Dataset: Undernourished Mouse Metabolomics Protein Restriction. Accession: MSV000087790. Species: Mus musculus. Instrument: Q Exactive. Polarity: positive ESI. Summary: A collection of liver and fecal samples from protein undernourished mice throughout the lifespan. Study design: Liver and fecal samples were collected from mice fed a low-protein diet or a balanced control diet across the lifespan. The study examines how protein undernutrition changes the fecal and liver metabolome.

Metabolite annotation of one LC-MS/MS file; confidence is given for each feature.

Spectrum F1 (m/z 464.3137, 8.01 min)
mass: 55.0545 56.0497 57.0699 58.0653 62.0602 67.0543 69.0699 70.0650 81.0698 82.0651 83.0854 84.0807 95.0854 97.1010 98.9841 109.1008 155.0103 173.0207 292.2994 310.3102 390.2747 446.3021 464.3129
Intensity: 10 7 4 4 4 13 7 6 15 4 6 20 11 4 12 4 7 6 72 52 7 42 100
label: [C4H7+] [C3H6N+] [C4H9+] [C3H8N+] [C2H8NO+] [C5H7+] [C5H9+] [C4H8N+] [C6H9+] [C5H8N+] [C6H11+] [C5H10N+] [C7H11+] [C7H13+] [H4O4P+] [C8H13+] [C3H8O5P+] [C3H10O6P+] [C20H38N+] [C20H40NO+] - [C23H45NO5P+] [C23H47NO6P+ (precursor)]
Ion C23H47NO6P+, likely [M+H]+ of C23H46NO6P; structure open. Class: Glycerophospholipids. Confidence 0.96.
Structure candidates for C23H46NO6P [M+H]+, most likely first: CCCCCC=CCC=CCCCCCCCCNCCOP(=O)(O)OCC(O)CO (in silico) (13%); other (87%)

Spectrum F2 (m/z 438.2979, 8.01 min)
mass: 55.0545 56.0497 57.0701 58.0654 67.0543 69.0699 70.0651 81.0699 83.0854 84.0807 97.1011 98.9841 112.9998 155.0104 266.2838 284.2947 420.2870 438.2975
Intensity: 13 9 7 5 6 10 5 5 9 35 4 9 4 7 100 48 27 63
label: - - - - - - - [C6H9+] [C6H11+] [C5H10N+] [C7H13+] [H4O4P+] - [C3H8O5P+] [C18H36N+] [C18H38NO+] [C21H43NO5P+] [C21H45NO6P+ (precursor)]
C21H44NO6P, [M+H]+: LPE O-16:1 or an isomer (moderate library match).

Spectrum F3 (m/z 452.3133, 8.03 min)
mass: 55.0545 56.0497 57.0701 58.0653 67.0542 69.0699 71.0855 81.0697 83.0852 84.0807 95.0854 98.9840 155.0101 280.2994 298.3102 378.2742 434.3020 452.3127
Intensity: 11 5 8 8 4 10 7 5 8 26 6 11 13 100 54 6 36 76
label: [C4H7+] [C3H6N+] [C4H9+] [C3H8N+] [C5H7+] [C5H9+] [C5H11+] [C6H9+] [C6H11+] [C5H10N+] [C7H11+] [H4O4P+] [C3H8O5P+] [C19H38N+] [C19H40NO+] - [C22H45NO5P+] [C22H47NO6P+ (precursor)]
[M+H]+ of LPE O-17:1, C22H46NO6P. Confidence 0.97.

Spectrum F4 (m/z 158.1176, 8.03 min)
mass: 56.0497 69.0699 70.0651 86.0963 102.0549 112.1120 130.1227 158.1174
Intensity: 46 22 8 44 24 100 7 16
label: [C3H6N+] [C5H9+] [C4H8N+] [C5H12N+] [C4H8NO2+] [C7H14N+] [C7H16NO+] [C8H16NO2+ (precursor)]
Ion C8H16NO2+, likely [M+H]+ of C8H15NO2; structure open. Confidence 0.87.
Structure candidates for C8H15NO2 [M+H]+, most likely first: 2-(ethenylamino)-4-methylpentanoic acid, C=CNC(CC(C)C)C(=O)O (13%); 2-methyl-4-(2-methylpropyl)-1,3-oxazolidin-5-one, CC(C)CC1NC(C)OC1=O (4%); other (83%)

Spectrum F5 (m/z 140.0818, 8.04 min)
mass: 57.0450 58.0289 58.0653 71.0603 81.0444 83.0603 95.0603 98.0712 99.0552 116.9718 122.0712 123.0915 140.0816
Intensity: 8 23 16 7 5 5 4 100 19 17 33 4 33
label: [C2H5N2+] [C2H4NO+] [C3H8N+] [C3H7N2+] [C4H5N2+] [C4H7N2+] [C5H7N2+] [C4H8N3+] [C4H7N2O+] - [C6H8N3+] - [C6H10N3O+ (precursor)]
Ion C6H10N3O+, likely [M+H]+ of C6H9N3O; structure open. Confidence 0.85.
